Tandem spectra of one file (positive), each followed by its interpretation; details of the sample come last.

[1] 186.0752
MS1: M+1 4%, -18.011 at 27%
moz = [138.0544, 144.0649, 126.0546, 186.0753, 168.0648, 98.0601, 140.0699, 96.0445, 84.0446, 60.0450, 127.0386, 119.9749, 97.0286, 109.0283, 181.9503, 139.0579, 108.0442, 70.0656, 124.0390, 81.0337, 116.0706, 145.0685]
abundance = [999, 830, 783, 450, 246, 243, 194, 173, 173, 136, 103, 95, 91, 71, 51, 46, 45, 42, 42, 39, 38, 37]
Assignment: Ion formula C8H12NO4+; adduct and structure open. Class: Organooxygen compounds. Estimated probability 1.00. RT = 3.6 min CE 30.

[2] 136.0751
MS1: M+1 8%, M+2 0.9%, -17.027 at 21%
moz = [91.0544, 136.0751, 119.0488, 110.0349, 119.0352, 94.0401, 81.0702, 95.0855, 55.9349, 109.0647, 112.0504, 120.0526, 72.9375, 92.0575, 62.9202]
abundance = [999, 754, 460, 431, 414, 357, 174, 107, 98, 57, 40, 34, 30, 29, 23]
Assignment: Ion formula C8H10NO+; adduct and structure open. Possibly formed in the source. Estimated probability 1.00. RT = 3.6 min CE 30.

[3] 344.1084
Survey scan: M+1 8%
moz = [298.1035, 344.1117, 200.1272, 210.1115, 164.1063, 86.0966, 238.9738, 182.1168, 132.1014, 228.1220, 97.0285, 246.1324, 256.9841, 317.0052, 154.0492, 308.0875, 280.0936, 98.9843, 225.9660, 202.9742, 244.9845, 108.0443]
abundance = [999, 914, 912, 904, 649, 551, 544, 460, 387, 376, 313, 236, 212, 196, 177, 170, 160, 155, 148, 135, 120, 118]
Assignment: Likely formula C11H22NO9P ([M+H]+, ion C11H23NO9P+). Estimated probability 0.91. RT = 3.6 min CE 30.
Possible structures for C11H22NO9P [M+H]+ (probability): CC(C)CC(NCC(=O)C(O)C(O)COP(=O)(O)O)C(=O)O (in silico) (17%); CC(C)CC(NC(=O)CC(O)C(O)COP(=O)(O)O)C(=O)O (in silico) (5%); something else (78%)

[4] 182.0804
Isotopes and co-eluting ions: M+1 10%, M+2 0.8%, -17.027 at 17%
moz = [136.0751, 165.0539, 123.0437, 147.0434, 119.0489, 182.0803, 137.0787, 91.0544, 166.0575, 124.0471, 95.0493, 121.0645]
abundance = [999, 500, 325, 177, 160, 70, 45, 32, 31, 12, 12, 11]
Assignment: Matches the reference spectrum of Tyrosine. Formula C9H11NO3, ion [M+H]+, structure NC(Cc1ccc(O)cc1)C(=O)O. RT = 3.6 min CE 30.

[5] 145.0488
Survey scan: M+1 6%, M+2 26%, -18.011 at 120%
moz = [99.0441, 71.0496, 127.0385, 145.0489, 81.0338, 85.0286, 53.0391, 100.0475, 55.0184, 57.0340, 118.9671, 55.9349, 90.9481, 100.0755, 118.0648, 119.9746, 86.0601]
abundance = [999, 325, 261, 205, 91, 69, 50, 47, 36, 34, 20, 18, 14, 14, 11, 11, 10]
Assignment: Ion formula C6H9O4+; adduct and structure open. Estimated probability 1.00. RT = 3.6 min CE 30.

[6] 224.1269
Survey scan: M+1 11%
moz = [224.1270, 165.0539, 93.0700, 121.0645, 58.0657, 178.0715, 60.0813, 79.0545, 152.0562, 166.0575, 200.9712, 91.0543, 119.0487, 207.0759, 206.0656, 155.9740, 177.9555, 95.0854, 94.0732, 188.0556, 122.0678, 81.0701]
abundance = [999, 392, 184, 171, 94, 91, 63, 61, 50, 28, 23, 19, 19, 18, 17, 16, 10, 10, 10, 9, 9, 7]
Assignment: Ion formula C12H18NO3+; adduct and structure open. Estimated probability 1.00. RT = 3.6 min CE 30.

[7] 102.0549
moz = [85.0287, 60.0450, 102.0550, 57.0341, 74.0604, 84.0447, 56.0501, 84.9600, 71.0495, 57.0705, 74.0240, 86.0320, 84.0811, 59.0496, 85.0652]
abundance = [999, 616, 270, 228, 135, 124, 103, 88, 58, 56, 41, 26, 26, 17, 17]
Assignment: Ion formula C4H8NO2+; adduct and structure open. Estimated probability 0.99. RT = 3.6 min CE 30.

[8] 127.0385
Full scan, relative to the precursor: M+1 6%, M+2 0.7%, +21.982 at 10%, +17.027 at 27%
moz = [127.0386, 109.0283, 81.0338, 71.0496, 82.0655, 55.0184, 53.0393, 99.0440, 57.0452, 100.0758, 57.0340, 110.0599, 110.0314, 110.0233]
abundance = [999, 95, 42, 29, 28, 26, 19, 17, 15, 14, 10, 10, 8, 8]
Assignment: Ion formula C6H7O3+; adduct and structure open. Estimated probability 1.00. RT = 3.6 min CE 30.

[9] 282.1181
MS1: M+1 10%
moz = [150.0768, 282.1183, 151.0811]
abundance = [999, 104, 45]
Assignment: Ion formula C11H16N5O4+; adduct and structure open. Class: Purine nucleosides. Estimated probability 0.97. RT = 3.6 min CE 30.

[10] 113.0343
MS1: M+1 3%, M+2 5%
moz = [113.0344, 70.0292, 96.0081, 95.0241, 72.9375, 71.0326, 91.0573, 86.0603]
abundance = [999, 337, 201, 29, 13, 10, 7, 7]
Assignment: Ion formula C4H5N2O2+; adduct and structure open. Class: Diazines. Estimated probability 1.00. RT = 3.6 min CE 30.

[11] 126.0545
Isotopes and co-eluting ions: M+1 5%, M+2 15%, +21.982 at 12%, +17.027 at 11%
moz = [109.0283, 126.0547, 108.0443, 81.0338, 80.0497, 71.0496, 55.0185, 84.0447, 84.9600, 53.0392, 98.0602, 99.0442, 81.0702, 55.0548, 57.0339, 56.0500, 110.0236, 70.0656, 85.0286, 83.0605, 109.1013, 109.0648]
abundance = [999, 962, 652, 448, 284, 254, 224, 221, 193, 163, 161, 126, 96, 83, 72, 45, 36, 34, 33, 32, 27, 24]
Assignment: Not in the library, but it fragments like Thymine (Cc1cnc(O)nc1O) offset by -0.9952 = +CH -N. Formula C6H7NO2, [M+H]+. The formula is firmer than the structure. RT = 3.6 min CE 30.

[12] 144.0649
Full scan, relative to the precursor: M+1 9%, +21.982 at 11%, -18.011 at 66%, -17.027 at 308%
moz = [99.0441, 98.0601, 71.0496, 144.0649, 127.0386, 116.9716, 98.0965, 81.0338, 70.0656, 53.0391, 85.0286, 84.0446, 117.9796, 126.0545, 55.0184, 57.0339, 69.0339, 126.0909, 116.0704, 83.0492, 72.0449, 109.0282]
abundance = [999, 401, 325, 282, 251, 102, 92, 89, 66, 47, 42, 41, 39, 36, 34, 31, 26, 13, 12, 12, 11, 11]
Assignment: Ion formula C6H10NO3+; adduct and structure open. Possibly formed in the source. Estimated probability 1.00. RT = 3.6 min CE 30.

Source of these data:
Source: Homo sapiens
Sample: treatment: nicotinamide 10 mM for 6 h, then pyruvate deprivation; strain: RKO; method: positive mode, HSS T3 reversed phase; genotype: SIRT3 knockdown (shSIRT3); material: colorectal cancer cells; time: 72 h pyruvate deprivation
Study: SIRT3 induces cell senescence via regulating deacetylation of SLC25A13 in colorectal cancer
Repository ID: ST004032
